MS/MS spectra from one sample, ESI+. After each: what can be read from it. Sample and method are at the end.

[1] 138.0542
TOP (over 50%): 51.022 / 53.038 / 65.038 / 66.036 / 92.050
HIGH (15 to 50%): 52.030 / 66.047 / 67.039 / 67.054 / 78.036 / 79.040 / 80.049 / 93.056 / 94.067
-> The ion is C7H8NO2+. (p = 1.00). Elutes at 255 s.
Peaks:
51.022 C4H3+
53.038 C4H5+
65.038 C5H5+
67.054 C5H7+
80.049 C5H6N+
92.050 C6H6N+

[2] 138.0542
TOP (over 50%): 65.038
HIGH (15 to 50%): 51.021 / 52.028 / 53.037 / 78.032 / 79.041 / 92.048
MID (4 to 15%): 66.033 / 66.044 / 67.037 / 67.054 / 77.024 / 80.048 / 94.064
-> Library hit: Trigonelline; C7H7NO2; [M+H]+; C[n+]1cccc(C(=O)[O-])c1. Stereochemistry is not determined. Compound class: Organoheterocyclic compounds / Pyridines and derivatives. Elutes at 256 s.
Peaks:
65.038 C5H5+
66.033 C4H4N+
67.054 C5H7+
80.048 C5H6N+
92.048 C6H6N+
94.064 C6H8N+

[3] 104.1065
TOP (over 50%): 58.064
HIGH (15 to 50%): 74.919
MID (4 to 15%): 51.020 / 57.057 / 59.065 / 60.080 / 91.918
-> The ion is C5H14NO+. Likely class: Organonitrogen compounds. (p = 1.00). Elutes at 257 s.
Peaks:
58.064 C3H8N+
60.080 C3H10N+

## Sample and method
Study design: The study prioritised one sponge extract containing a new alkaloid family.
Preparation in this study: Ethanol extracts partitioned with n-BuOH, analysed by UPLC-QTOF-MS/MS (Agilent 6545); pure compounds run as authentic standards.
Sample metadata: method: UPLC-QTOF MS/MS, Agilent 6545; run type: standard
Title: Marine Specimens Lab
